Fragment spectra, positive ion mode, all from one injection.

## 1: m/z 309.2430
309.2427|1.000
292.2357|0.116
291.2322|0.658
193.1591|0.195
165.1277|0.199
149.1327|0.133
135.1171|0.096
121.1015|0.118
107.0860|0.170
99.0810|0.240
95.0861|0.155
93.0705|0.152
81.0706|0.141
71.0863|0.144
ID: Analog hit: FA 18:3;O | [M+H]+ | delta +14.0157 | +CH2. That gives C19H32O3 ([M+H]+). Most simply one more CH2 (methylated form or homolog), position undetermined. The formula is firmer than the structure. Eluted at 5.5 min.
Peak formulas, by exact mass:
71.0863 C5H11+
81.0706 C6H9+
93.0705 C7H9+
95.0861 C7H11+
99.0810 C6H11O+
107.0860 C8H11+
121.1015 C9H13+
135.1171 C10H15+
149.1327 C11H17+
165.1277 C11H17O+
193.1591 C13H21O+
291.2322 C19H31O2+
309.2427 C19H33O3+ precursor

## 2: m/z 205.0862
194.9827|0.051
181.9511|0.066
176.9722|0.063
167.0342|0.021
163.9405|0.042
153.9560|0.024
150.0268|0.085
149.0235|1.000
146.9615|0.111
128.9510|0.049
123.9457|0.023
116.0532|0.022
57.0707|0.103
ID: Composition C12H13O3+; not identified further. Eluted at 13.5 min.
Ranked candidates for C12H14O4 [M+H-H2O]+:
Diethyl phthalate, CCOC(=O)c1ccccc1C(=O)OCC (11%)
Monobutyl phthalate, CCCCOC(=O)c1ccccc1C(=O)O (7%)
not listed (82%)
Peak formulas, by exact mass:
57.0707 C4H9+
149.0235 C8H5O3+

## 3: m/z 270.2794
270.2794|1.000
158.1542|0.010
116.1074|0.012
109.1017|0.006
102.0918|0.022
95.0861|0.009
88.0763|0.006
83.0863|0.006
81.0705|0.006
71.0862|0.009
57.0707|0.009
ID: Ion C17H36NO+, likely [M+H]+ of C17H35NO; structure open. Eluted at 5.8 min.
Peak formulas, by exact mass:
57.0707 C4H9+
71.0862 C5H11+
81.0705 C6H9+
83.0863 C6H11+
88.0763 C4H10NO+
95.0861 C7H11+
102.0918 C5H12NO+
109.1017 C8H13+
116.1074 C6H14NO+
158.1542 C9H20NO+
270.2794 C17H36NO+ precursor

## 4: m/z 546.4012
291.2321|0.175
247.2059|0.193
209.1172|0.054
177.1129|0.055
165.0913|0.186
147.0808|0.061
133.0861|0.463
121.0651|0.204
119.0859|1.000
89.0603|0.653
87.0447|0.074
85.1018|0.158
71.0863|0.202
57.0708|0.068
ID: Ion C29H56NO8+, likely [M+NH4]+ of C29H52O8; structure open. Likely class: Phenol ethers. Eluted at 4.9 min.
Ranked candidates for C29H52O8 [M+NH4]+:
CCCCCCCCCc1ccc(OCCOCCOCCOCCOCCOCCOCCO)cc1 (49%)
CCCCCCC(C)(C)c1ccc(OCCOCCOCCOCCOCCOCCOCCO)cc1 (6%)
CCC(C)CCC(CC)c1ccc(OCCOCCOCCOCCOCCOCCOCCO)cc1 (5%)
CC(C)CCCCCCc1ccc(OCCOCCOCCOCCOCCOCCOCCO)cc1 (3%)
not listed (37%)
Peak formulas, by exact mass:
57.0708 C4H9+
71.0863 C5H11+
85.1018 C6H13+
87.0447 C4H7O2+
119.0859 C9H11+
121.0651 C8H9O+
147.0808 C10H11O+
165.0913 C10H13O2+
209.1172 C12H17O3+
247.2059 C17H27O+
291.2321 C19H31O2+

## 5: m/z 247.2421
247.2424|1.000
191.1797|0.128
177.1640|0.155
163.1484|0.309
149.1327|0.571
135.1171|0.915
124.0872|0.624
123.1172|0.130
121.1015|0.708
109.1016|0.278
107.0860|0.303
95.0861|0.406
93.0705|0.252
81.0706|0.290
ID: Composition C18H31+; not identified further. Eluted at 5.7 min.
Peak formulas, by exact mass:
81.0706 C6H9+
93.0705 C7H9+
95.0861 C7H11+
107.0860 C8H11+
109.1016 C8H13+
121.1015 C9H13+
123.1172 C9H15+
135.1171 C10H15+
149.1327 C11H17+
163.1484 C12H19+
177.1640 C13H21+
191.1797 C14H23+
247.2424 C18H31+ precursor

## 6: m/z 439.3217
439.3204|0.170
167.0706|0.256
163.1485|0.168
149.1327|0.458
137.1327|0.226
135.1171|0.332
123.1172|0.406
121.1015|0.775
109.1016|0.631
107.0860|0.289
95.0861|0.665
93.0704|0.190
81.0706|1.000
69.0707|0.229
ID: Composition C29H43O3+; not identified further. Likely class: Prenol lipids. Eluted at 7.3 min.
Peak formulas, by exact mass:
69.0707 C5H9+
81.0706 C6H9+
93.0704 C7H9+
95.0861 C7H11+
107.0860 C8H11+
109.1016 C8H13+
121.1015 C9H13+
123.1172 C9H15+
135.1171 C10H15+
137.1327 C10H17+
149.1327 C11H17+
163.1485 C12H19+
167.0706 C9H11O3+
439.3204 C29H43O3+ precursor

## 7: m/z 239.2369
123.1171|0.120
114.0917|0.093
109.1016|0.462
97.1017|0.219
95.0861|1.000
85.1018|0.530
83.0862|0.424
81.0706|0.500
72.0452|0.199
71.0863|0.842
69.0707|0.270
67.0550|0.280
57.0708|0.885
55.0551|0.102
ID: Composition C16H31O+; not identified further. Likely class: Fatty Acyls. Eluted at 5.7 min.
Peak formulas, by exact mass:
55.0551 C4H7+
57.0708 C4H9+
67.0550 C5H7+
69.0707 C5H9+
71.0863 C5H11+
81.0706 C6H9+
83.0862 C6H11+
85.1018 C6H13+
95.0861 C7H11+
97.1017 C7H13+
109.1016 C8H13+
123.1171 C9H15+

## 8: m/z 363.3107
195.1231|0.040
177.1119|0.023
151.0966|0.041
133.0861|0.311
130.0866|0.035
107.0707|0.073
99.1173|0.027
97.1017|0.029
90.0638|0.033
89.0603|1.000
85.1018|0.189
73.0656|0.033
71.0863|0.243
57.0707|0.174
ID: Tentative: 3,6,9,12-Tetraoxatetracosan-1-ol (C20H42O5, [M+H]+), CCCCCCCCCCCCOCCOCCOCCOCCO, or a close isomer. Branching and double-bond position are not determined by this spectrum. Eluted at 5.3 min.
Peak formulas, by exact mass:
57.0707 C4H9+
71.0863 C5H11+
73.0656 C4H9O+
85.1018 C6H13+
97.1017 C7H13+
99.1173 C7H15+
107.0707 C4H11O3+
151.0966 C6H15O4+
195.1231 C8H19O5+

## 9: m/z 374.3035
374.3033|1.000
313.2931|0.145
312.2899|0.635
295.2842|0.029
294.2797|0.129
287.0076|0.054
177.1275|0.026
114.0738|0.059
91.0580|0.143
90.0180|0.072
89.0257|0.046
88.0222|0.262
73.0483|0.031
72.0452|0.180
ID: Composition C22H41NNaO2+; not identified further. This ion alone may not settle the call. Eluted at 5.2 min.
Peak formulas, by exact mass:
72.0452 C3H6NO+
177.1275 C12H17O+
294.2797 C19H36NO+
312.2899 C19H38NO2+
374.3033 C22H41NNaO2+ precursor

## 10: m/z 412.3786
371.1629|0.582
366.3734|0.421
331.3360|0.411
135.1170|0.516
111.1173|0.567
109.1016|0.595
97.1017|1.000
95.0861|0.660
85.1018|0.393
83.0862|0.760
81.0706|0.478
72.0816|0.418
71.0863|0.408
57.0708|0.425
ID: Best ion formula, uncertain: C25H50NO3+. This ion alone may not settle the call. Eluted at 6.9 min.
Peak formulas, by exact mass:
57.0708 C4H9+
71.0863 C5H11+
72.0816 C4H10N+
81.0706 C6H9+
83.0862 C6H11+
85.1018 C6H13+
95.0861 C7H11+
97.1017 C7H13+
109.1016 C8H13+
111.1173 C8H15+
135.1170 C10H15+
331.3360 C24H43+
366.3734 C24H48NO+

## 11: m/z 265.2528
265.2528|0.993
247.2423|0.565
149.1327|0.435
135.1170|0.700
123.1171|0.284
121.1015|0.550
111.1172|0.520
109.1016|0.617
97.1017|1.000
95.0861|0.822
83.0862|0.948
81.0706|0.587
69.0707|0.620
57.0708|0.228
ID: Composition C18H33O+; not identified further. Likely class: Fatty Acyls. Eluted at 5.7 min.
Peak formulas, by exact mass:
57.0708 C4H9+
69.0707 C5H9+
81.0706 C6H9+
83.0862 C6H11+
95.0861 C7H11+
97.1017 C7H13+
109.1016 C8H13+
111.1172 C8H15+
121.1015 C9H13+
123.1171 C9H15+
135.1170 C10H15+
149.1327 C11H17+
247.2423 C18H31+
265.2528 C18H33O+ precursor

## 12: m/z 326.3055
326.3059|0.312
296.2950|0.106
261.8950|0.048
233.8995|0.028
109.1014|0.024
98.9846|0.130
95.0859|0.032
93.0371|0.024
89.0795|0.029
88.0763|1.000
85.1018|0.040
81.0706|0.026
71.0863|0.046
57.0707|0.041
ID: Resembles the [M+H]+ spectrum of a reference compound (CCCCCCCCCCCCCCCC(=O)NCC(C)O, m/z 314.3054); the precursor differs by +C. Formula C20H39NO2, [M+H]+. Treat the relationship as a lead only. Eluted at 6.4 min.
Peak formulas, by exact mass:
81.0706 C6H9+
85.1018 C6H13+
88.0763 C4H10NO+
95.0859 C7H11+
109.1014 C8H13+
296.2950 C19H38NO+
326.3059 C20H40NO2+ precursor

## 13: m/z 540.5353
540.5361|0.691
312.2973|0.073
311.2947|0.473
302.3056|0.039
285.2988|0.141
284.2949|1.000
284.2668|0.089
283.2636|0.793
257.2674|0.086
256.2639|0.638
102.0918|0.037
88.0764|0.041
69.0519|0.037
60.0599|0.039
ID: Composition C34H70NO3+; not identified further. Eluted at 6.1 min.
Peak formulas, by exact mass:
88.0764 C4H10NO+
256.2639 C16H34NO+
283.2636 C18H35O2+
284.2949 C18H38NO+
311.2947 C20H39O2+
540.5361 C34H70NO3+ precursor

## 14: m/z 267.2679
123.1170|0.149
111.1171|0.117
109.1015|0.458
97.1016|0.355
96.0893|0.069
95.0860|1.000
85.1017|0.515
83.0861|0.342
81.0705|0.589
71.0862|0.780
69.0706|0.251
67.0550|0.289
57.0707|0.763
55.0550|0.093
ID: Composition C18H35O+; not identified further. Eluted at 6.6 min.
Ranked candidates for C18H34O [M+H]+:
octadec-1-yn-3-ol, C#CC(O)CCCCCCCCCCCCCCC (5%)
octadec-1-en-5-one, C=CCCC(=O)CCCCCCCCCCCCC (5%)
octadec-17-en-6-one, C=CCCCCCCCCCCC(=O)CCCCC (4%)
not listed (86%)
Peak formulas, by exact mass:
55.0550 C4H7+
57.0707 C4H9+
67.0550 C5H7+
69.0706 C5H9+
71.0862 C5H11+
81.0705 C6H9+
83.0861 C6H11+
85.1017 C6H13+
95.0860 C7H11+
97.1016 C7H13+
109.1015 C8H13+
111.1171 C8H15+
123.1170 C9H15+

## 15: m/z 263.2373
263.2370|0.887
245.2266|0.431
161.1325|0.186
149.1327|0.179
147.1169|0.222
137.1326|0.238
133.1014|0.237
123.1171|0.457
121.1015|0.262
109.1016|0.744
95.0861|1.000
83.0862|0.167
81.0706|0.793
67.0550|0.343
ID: Composition C18H31O+; not identified further. Eluted at 5.2 min.
Peak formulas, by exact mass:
67.0550 C5H7+
81.0706 C6H9+
83.0862 C6H11+
95.0861 C7H11+
109.1016 C8H13+
121.1015 C9H13+
123.1171 C9H15+
133.1014 C10H13+
137.1326 C10H17+
147.1169 C11H15+
149.1327 C11H17+
161.1325 C12H17+
245.2266 C18H29+
263.2370 C18H31O+ precursor

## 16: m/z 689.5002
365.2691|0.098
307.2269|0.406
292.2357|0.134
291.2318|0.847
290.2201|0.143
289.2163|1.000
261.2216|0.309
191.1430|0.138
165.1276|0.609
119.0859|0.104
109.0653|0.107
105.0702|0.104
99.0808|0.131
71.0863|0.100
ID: Composition C41H69O8+; not identified further. Likely class: Fatty Acyls. Eluted at 7.8 min.
Peak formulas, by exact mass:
71.0863 C5H11+
99.0808 C6H11O+
105.0702 C8H9+
109.0653 C7H9O+
119.0859 C9H11+
165.1276 C11H17O+
191.1430 C13H19O+
261.2216 C18H29O+
289.2163 C19H29O2+
291.2318 C19H31O2+
307.2269 C19H31O3+
365.2691 C22H37O4+

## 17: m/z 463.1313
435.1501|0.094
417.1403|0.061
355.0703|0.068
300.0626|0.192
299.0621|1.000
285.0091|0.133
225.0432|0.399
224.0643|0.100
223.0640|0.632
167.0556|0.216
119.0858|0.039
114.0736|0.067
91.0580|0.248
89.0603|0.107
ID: Composition C23H22F3N2O3S+; not identified further. Eluted at 5.3 min.
Peak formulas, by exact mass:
91.0580 C4H11S+
299.0621 C16H13NO3S+•
355.0703 C19H10F3N2O2+

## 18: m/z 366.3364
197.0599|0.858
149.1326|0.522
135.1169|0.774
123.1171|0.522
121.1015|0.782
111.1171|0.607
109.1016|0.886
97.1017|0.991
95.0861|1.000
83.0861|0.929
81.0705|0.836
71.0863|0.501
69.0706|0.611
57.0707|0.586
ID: Composition C23H44NO2+; not identified further. Eluted at 6.7 min.
Peak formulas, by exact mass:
57.0707 C4H9+
69.0706 C5H9+
71.0863 C5H11+
81.0705 C6H9+
83.0861 C6H11+
95.0861 C7H11+
97.1017 C7H13+
109.1016 C8H13+
111.1171 C8H15+
121.1015 C9H13+
123.1171 C9H15+
135.1169 C10H15+
149.1326 C11H17+

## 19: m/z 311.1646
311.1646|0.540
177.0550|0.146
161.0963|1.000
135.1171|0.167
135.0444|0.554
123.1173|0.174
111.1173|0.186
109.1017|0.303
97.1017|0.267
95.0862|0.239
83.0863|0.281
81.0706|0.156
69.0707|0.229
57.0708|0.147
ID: Composition C20H23O3+; not identified further. Likely class: Linear 1,3-diarylpropanoids. Eluted at 5.4 min.
Peak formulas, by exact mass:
57.0708 C4H9+
69.0707 C5H9+
81.0706 C6H9+
83.0863 C6H11+
95.0862 C7H11+
97.1017 C7H13+
109.1017 C8H13+
111.1173 C8H15+
123.1173 C9H15+
135.0444 C8H7O2+
135.1171 C10H15+
161.0963 C11H13O+
177.0550 C10H9O3+
311.1646 C20H23O3+ precursor

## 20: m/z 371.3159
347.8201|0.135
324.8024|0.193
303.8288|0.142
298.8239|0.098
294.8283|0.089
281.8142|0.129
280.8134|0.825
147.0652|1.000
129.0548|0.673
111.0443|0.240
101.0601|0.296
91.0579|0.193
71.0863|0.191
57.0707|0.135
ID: Composition C22H43O4+; not identified further. Eluted at 12.9 min.
Peak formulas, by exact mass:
57.0707 C4H9+
71.0863 C5H11+
101.0601 C5H9O2+
111.0443 C6H7O2+
129.0548 C6H9O3+
147.0652 C6H11O4+

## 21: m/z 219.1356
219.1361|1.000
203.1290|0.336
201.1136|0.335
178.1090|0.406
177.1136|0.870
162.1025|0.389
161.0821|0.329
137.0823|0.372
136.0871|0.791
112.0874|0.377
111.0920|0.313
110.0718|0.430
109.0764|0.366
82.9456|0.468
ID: Composition C10H15N6+; not identified further. This ion alone may not settle the call. Eluted at 10.0 min.
Peak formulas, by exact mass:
109.0764 C6H9N2+
110.0718 C5H8N3+
111.0920 C6H11N2+
112.0874 C5H10N3+
136.0871 C7H10N3+
137.0823 C6H9N4+
161.0821 C8H9N4+
162.1025 C9H12N3+
178.1090 C8H12N5+
219.1361 C10H15N6+ precursor

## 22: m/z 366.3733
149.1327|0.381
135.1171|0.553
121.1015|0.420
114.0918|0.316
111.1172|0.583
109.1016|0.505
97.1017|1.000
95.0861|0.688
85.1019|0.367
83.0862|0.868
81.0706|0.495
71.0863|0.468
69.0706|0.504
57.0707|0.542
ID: Composition C24H48NO+; not identified further. Likely class: Fatty Acyls. Eluted at 6.9 min.
Peak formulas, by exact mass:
57.0707 C4H9+
69.0706 C5H9+
71.0863 C5H11+
81.0706 C6H9+
83.0862 C6H11+
85.1019 C6H13+
95.0861 C7H11+
97.1017 C7H13+
109.1016 C8H13+
111.1172 C8H15+
114.0918 C6H12NO+
121.1015 C9H13+
135.1171 C10H15+
149.1327 C11H17+

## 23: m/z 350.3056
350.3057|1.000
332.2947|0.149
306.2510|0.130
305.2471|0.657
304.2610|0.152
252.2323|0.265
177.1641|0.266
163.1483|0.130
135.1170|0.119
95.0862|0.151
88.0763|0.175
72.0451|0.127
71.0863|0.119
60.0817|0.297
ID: Composition C22H40NO2+; not identified further. Eluted at 6.0 min.
Peak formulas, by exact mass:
60.0817 C3H10N+
71.0863 C5H11+
72.0451 C3H6NO+
88.0763 C4H10NO+
95.0862 C7H11+
135.1170 C10H15+
163.1483 C12H19+
177.1641 C13H21+
252.2323 C16H30NO+
305.2471 C20H33O2+
332.2947 C22H38NO+
350.3057 C22H40NO2+ precursor

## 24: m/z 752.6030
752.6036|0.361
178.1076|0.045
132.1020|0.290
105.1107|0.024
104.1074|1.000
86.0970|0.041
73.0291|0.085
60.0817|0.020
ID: Best ion formula, uncertain: C44H82NO8+. Eluted at 6.6 min.
Peak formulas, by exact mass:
73.0291 C3H5O2+
86.0970 C5H12N+
104.1074 C5H14NO+
132.1020 C6H14NO2+
178.1076 C7H16NO4+
752.6036 C44H82NO8+ precursor

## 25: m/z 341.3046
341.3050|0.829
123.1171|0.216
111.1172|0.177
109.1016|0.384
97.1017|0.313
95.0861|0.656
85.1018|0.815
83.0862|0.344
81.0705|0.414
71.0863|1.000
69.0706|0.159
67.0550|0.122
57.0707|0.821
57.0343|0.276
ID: Composition C21H41O3+; not identified further. Likely class: Glycerolipids. Eluted at 6.6 min.
Peak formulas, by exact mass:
57.0343 C3H5O+
57.0707 C4H9+
67.0550 C5H7+
69.0706 C5H9+
71.0863 C5H11+
81.0705 C6H9+
83.0862 C6H11+
85.1018 C6H13+
95.0861 C7H11+
97.1017 C7H13+
109.1016 C8H13+
111.1172 C8H15+
123.1171 C9H15+
341.3050 C21H41O3+ precursor

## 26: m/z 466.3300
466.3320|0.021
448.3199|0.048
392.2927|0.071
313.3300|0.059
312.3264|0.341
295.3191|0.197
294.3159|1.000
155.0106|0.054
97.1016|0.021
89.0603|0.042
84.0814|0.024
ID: Ion C23H49NO6P+, likely [M+H]+ of C23H48NO6P; structure open. Likely class: Glycerophospholipids. Eluted at 5.4 min.
Ranked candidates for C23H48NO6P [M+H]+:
CCCCCCCCC=CCCCCCCCCNCCOP(=O)(O)OCC(O)CO (in silico) (9%)
not listed (91%)
Peak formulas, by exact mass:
155.0106 C3H8O5P+
294.3159 C20H40N+
312.3264 C20H42NO+
392.2927 C20H43NO4P+
448.3199 C23H47NO5P+
466.3320 C23H49NO6P+ precursor

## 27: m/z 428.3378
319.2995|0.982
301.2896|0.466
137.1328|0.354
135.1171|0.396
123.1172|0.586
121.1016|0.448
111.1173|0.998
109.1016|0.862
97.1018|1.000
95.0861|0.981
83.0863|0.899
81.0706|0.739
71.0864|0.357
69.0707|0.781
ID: Composition C24H46NO5+; not identified further. Eluted at 5.1 min.
Peak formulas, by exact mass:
69.0707 C5H9+
71.0864 C5H11+
81.0706 C6H9+
83.0863 C6H11+
95.0861 C7H11+
97.1018 C7H13+
109.1016 C8H13+
111.1173 C8H15+
121.1016 C9H13+
123.1172 C9H15+
135.1171 C10H15+
137.1328 C10H17+
301.2896 C22H37+
319.2995 C22H39O+

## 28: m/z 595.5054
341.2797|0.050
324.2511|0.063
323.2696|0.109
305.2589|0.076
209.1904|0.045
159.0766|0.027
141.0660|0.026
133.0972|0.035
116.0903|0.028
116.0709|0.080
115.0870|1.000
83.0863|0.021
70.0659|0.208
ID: Ion C35H67N2O5+, likely [M+H]+ of C35H66N2O5; structure open. Likely class: Carboxylic acids and derivatives. Eluted at 5.4 min.
Ranked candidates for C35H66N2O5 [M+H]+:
CCCCCCC=CCCCCCCCC(=O)OC(CCCCCC)CCCCCCC(=O)NC(CCCN)C(=O)O (45%)
CCCCC=CCCCCCCCC(=O)OC(CCCCCCCC)CCCCCCC(=O)NC(CCCN)C(=O)O (7%)
not listed (48%)
Peak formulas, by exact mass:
70.0659 C4H8N+
115.0870 C5H11N2O+
116.0709 C5H10NO2+
209.1904 C14H25O+
305.2589 C19H33N2O+
323.2696 C19H35N2O2+
341.2797 C19H37N2O3+

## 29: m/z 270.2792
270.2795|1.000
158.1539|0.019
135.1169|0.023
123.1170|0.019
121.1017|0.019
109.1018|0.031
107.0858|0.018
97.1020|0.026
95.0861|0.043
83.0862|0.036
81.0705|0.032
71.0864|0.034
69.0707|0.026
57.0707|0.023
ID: Best ion formula, uncertain: C17H36NO+. Eluted at 6.1 min.
Peak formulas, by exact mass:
57.0707 C4H9+
69.0707 C5H9+
71.0864 C5H11+
81.0705 C6H9+
83.0862 C6H11+
95.0861 C7H11+
97.1020 C7H13+
107.0858 C8H11+
109.1018 C8H13+
121.1017 C9H13+
123.1170 C9H15+
135.1169 C10H15+
158.1539 C9H20NO+
270.2795 C17H36NO+ precursor

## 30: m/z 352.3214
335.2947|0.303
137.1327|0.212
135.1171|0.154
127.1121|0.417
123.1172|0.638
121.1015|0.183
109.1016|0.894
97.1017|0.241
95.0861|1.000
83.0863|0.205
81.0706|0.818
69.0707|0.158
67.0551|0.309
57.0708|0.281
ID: Ion C22H42NO2+, likely [M+NH4]+ of C22H38O2; structure open. Eluted at 5.2 min.
Peak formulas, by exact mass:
57.0708 C4H9+
67.0551 C5H7+
69.0707 C5H9+
81.0706 C6H9+
83.0863 C6H11+
95.0861 C7H11+
97.1017 C7H13+
109.1016 C8H13+
121.1015 C9H13+
123.1172 C9H15+
127.1121 C8H15O+
135.1171 C10H15+
137.1327 C10H17+
335.2947 C22H39O2+

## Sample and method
Instrument: Q Exactive Plus
Run type: pooled QC
Data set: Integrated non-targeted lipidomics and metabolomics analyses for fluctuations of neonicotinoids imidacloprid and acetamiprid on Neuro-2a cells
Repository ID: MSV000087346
